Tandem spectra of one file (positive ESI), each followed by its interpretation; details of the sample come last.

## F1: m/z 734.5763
1. 734.574|45 = C40H80NO10+ precursor
2. 731.550|48
3. 731.495|46
4. 731.444|43
5. 679.457|39
6. 574.531|46
7. 573.533|310
8. 572.527|1000 = C34H70NO5+
9. 569.498|57
10. 568.491|50
11. 555.519|128
12. 554.516|532 = C34H68NO4+
13. 537.509|53
14. 536.518|37
15. 505.327|39
16. 475.287|46
17. 447.282|40
18. 389.259|68
19. 301.294|38
20. 300.286|86
21. 287.188|60
22. 283.281|63
23. 282.279|327 = C18H36NO+
24. 265.277|56
25. 264.269|146 = C18H34N+
26. 261.174|40
27. 252.266|70
28. 233.174|46 = C12H25O4+
29. 229.144|43 = C12H21O4+
30. 200.120|42
31. 175.131|89
32. 157.119|63
33. 117.092|134
34. 99.084|60
35. 87.044|106 = C4H7O2+
36. 81.029|55
Identity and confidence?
C40H80NO10+; most likely C40H79NO10 as [M+H]+. No structure assigned. RT = 510 s

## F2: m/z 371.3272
1. 371.328|151 = C21H43N2O3+ precursor
2. 269.267|158
3. 268.264|1000 = C17H34NO+
What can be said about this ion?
Composition C21H43N2O3+; not identified further. RT = 306 s

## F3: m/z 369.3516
1. 369.352|1000 = C27H45+ precursor
2. 367.147|17
3. 287.273|30 = C21H35+ (loss of C6H10)
4. 261.254|16
5. 259.241|32 = C19H31+
6. 257.231|27
7. 247.241|24 = C18H31+
8. 243.209|37
9. 233.227|25 = C17H29+
10. 219.212|19
11. 215.178|49
12. 203.179|34 = C15H23+
13. 201.163|23 = C15H21+
14. 189.166|35
15. 179.179|19 = C13H23+
16. 175.147|60 = C13H19+
17. 163.150|16
18. 162.135|21
19. 161.133|149 = C12H17+
20. 151.148|18 = C11H19+
21. 149.132|60 = C11H17+
22. 148.120|22
23. 147.117|124 = C11H15+
24. 137.132|22 = C10H17+
25. 135.117|85 = C10H15+
26. 133.101|33 = C10H13+
27. 123.118|46 = C9H15+
28. 121.101|34 = C9H13+
29. 119.083|16
30. 109.101|70 = C8H13+
31. 107.085|18 = C8H11+
32. 105.070|17 = C8H9+
33. 97.101|24 = C7H13+
34. 95.085|76
35. 83.085|23 = C6H11+
36. 81.069|26 = C6H9+
What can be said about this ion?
Composition C27H45+; not identified further. RT = 576 s

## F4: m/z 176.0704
1. 176.072|629 = C10H10NO2+ precursor
2. 153.129|58
3. 142.999|37
4. 131.073|44
5. 130.065|1000 = C9H8N+ (loss of CH2O2)
6. 130.041|60
7. 128.098|88
8. 119.050|44 = C8H7O+ (loss of C2H3NO)
9. 117.956|76
10. 116.001|46
11. 105.033|58 = C7H5O+ (loss of C3H5NO)
12. 88.023|120
Which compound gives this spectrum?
C10H10NO2+; most likely C10H9NO2 as [M+H]+. No structure assigned. RT = 174 s.
Ranked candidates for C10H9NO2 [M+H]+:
- Indole-3-acetic acid, O=C(O)Cc1c[nH]c2ccccc12 0.30
- none of these 0.70

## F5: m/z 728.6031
1. 726.613|55
2. 726.549|70
3. 725.578|80
4. 725.514|42
5. 725.149|45
6. 712.611|45
7. 711.599|214
8. 711.539|48
9. 710.656|41
10. 710.599|272
11. 707.649|36
12. 685.413|37
13. 567.483|52
14. 550.555|42 = C36H72NO2+
15. 549.544|202
16. 548.694|35
17. 548.537|317
18. 548.488|37
19. 533.552|47
20. 531.521|50
21. 530.540|43
22. 445.284|41
23. 282.275|82
24. 266.283|39
25. 265.273|136
26. 264.269|1000 = C18H34N+
27. 252.274|105
28. 211.212|37
29. 193.160|34
30. 175.133|43 = C9H19O3+
31. 149.132|47 = C11H17+
32. 135.117|42 = C10H15+
33. 133.101|36
34. 123.122|35
35. 101.071|45
36. 87.044|50 = C4H7O2+
Annotation?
Head-group and chain ions give hexosylceramide: HexCer 18:1;O2/18:0, C42H81NO8, [M+H]+. Double-bond positions are not determined. RT = 575 s

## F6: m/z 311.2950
1. 311.294|1000 = C20H39O2+ precursor
2. 309.134|74
3. 271.279|77
4. 270.280|267
5. 266.257|325
6. 265.252|885 = C18H33O+ (loss of C2H6O)
7. 255.238|66
8. 248.246|114
9. 247.241|562
10. 223.244|75
11. 213.185|56 = C13H25O2+ (loss of C7H14)
12. 209.193|70
13. 206.197|49
14. 181.159|65 = C12H21O+
15. 178.174|46
16. 167.143|63 = C11H19O+
17. 165.159|45
18. 163.150|122
19. 157.124|97
20. 149.132|126 = C11H17+
21. 139.117|50
22. 137.133|83 = C10H17+
23. 135.119|338
24. 125.133|135 = C9H17+
25. 125.098|59
26. 121.102|97 = C9H13+
27. 111.116|191 = C8H15+
28. 111.081|104 = C7H11O+
29. 109.103|94
30. 97.101|403 = C7H13+
31. 97.064|122 = C6H9O+
32. 95.086|178 = C7H11+
33. 83.085|141 = C6H11+
34. 81.069|177 = C6H9+
35. 79.053|45
36. 74.995|45
Which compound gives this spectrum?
Composition C20H39O2+; not identified further. Likely class: Fatty Acyls. May be an in-source fragment. RT = 454 s

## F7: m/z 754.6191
1. 754.618|263 = C44H84NO8+ precursor
2. 752.607|85
3. 752.530|78
4. 752.445|58
5. 751.626|104
6. 751.549|145
7. 750.960|45
8. 738.619|64
9. 737.621|148
10. 736.612|477 = C44H82NO7+ (loss of H2O)
11. 716.484|45
12. 710.995|44
13. 705.553|45
14. 592.574|45
15. 575.559|193
16. 574.557|256 = C38H72NO2+
17. 556.554|123
18. 528.449|47
19. 499.369|53
20. 467.267|54
21. 432.281|42
22. 415.234|50 = C21H35O8+
23. 369.244|50 = C24H33O3+
24. 363.216|54 = C21H31O5+
25. 313.345|44
26. 311.193|61
27. 300.192|50
28. 281.286|57
29. 280.266|115
30. 263.257|194
31. 262.254|1000 = C18H32N+
32. 215.183|54
33. 139.107|48
34. 135.119|76
35. 131.090|47
36. 121.100|42 = C9H13+
Best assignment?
C44H84NO8+; most likely C44H83NO8 as [M+H]+. No structure assigned. Likely class: Sphingolipids. RT = 590 s

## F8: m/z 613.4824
1. 613.482|1000 = C39H65O5+ precursor
2. 611.927|31
3. 611.392|27
4. 596.472|41
5. 595.470|93 = C39H63O4+ (loss of H2O)
6. 543.401|24
7. 529.387|26 = C33H53O5+ (loss of C6H12)
8. 521.437|31 = C36H57O2+ (loss of C3H8O3)
9. 424.367|78
10. 423.362|246 = C30H47O+
11. 337.273|59 = C21H37O3+
12. 336.262|38
13. 335.257|209 = C21H35O3+
14. 333.244|54 = C21H33O3+
15. 273.224|21
16. 263.239|20
17. 261.220|84 = C18H29O+
18. 259.205|56 = C18H27O+
19. 187.147|21
20. 173.135|55
21. 163.148|49 = C12H19+
22. 161.133|51 = C12H17+
23. 159.117|34 = C12H15+
24. 149.132|23 = C11H17+
25. 147.118|47 = C11H15+
26. 145.100|23 = C11H13+
27. 143.090|23
28. 137.132|24 = C10H17+
29. 135.117|54 = C10H15+
30. 133.102|29 = C10H13+
31. 131.087|62
32. 123.117|42 = C9H15+
33. 121.102|33
34. 109.102|60 = C8H13+
35. 95.086|40 = C7H11+
36. 81.071|33 = C6H9+
What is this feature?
C39H65O5+; most likely C39H64O5 as [M+H]+. No structure assigned. RT = 522 s

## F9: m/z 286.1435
1. 286.144|1000 = C17H20NO3+ precursor
2. 280.118|48
3. 275.160|36
4. 264.943|38
5. 259.152|51
6. 248.997|31
7. 247.081|47
8. 243.095|40
9. 241.235|47
10. 239.206|55
11. 235.197|42
12. 201.054|754 = C12H9O3+ (loss of C5H11N)
13. 201.029|83
14. 196.003|52
15. 180.122|44
16. 176.960|39
17. 173.058|51
18. 171.043|152
19. 159.048|58
20. 159.008|34
21. 155.061|32
22. 144.051|53
23. 143.052|144
24. 139.083|44
25. 136.052|35
26. 135.112|32
27. 135.046|84
28. 133.103|65
29. 130.047|55
30. 123.081|35 = C8H11O+
31. 120.092|36
32. 115.052|31
33. 113.061|66
34. 112.075|84
35. 111.076|47
36. 86.097|66 = C5H12N+
Identity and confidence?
Composition C17H20NO3+; not identified further. RT = 288 s

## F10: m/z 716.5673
1. 714.572|41
2. 714.471|49
3. 713.509|132
4. 697.535|46
5. 697.170|48
6. 576.515|49
7. 575.521|45
8. 575.506|44 = C37H67O4+
9. 557.532|71
10. 556.531|375 = C34H70NO4+
11. 555.518|475
12. 554.516|1000 = C34H68NO4+
13. 539.511|70
14. 538.516|197
15. 537.508|258
16. 536.503|872 = C34H66NO3+
17. 519.489|52
18. 518.501|44
19. 365.148|38
20. 318.297|38
21. 309.259|39
22. 307.269|49
23. 301.280|39
24. 300.291|132 = C18H38NO2+
25. 283.280|40
26. 282.279|382 = C18H36NO+
27. 272.263|70
28. 266.272|46
29. 264.270|95
30. 256.268|52
31. 252.267|43
32. 211.087|47
33. 201.128|37
34. 135.119|40
35. 121.101|91 = C9H13+
36. 87.043|133 = C4H7O2+
What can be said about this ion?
[M+H-H2O]+ of HexCer 34:0;O4, C40H79NO10. RT = 520 s

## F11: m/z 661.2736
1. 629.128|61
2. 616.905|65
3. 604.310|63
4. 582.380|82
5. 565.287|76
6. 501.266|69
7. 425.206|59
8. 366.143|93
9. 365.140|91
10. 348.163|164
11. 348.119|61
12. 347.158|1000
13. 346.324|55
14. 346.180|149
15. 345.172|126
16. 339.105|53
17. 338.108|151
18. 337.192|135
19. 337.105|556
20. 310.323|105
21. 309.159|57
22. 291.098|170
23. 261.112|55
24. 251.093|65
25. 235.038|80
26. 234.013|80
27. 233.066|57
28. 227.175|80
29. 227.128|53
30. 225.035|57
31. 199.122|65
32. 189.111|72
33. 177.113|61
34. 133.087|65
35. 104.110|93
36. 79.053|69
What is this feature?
Unassigned. RT = 345 s

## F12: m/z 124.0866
1. 124.087|1000 = C6H10N3+ precursor
2. 107.060|22 = C6H7N2+ (loss of NH3)
3. 83.058|14
Identity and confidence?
Composition C6H10N3+; not identified further. RT = 659 s

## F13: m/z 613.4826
1. 613.483|1000 = C39H65O5+ precursor
2. 611.542|14
3. 596.479|39 = C39H64O4+•
4. 595.472|87 = C39H63O4+ (loss of H2O)
5. 539.450|13
6. 521.435|15 = C36H57O2+ (loss of C3H8O3)
7. 503.374|13 = C31H51O5+
8. 489.359|12 = C30H49O5+
9. 337.272|56
10. 336.263|40
11. 335.257|149 = C21H35O3+
12. 333.241|46
13. 262.229|14
14. 261.223|60
15. 259.204|28
16. 187.146|13
17. 185.133|12 = C14H17+
18. 175.149|18 = C13H19+
19. 173.132|20 = C13H17+
20. 171.115|12
21. 161.133|24 = C12H17+
22. 159.116|18
23. 149.133|21 = C11H17+
24. 147.117|15 = C11H15+
25. 145.101|16 = C11H13+
26. 135.117|26 = C10H15+
27. 133.100|25
28. 131.087|21
29. 123.116|14 = C9H15+
30. 121.102|25 = C9H13+
31. 119.085|18 = C9H11+
32. 109.101|21 = C8H13+
33. 95.085|29 = C7H11+
34. 93.069|12 = C7H9+
35. 81.070|20 = C6H9+
36. 79.054|12 = C6H7+
Annotation?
C39H65O5+; most likely C39H64O5 as [M+H]+. No structure assigned. Likely class: Glycerolipids. RT = 490 s

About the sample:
Sample origin: Homo sapiens
Instrument: maXis
Study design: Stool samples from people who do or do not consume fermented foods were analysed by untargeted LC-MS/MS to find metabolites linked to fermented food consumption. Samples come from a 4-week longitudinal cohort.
This injection: material: feces
Data set: Danone fermentation study
Accession: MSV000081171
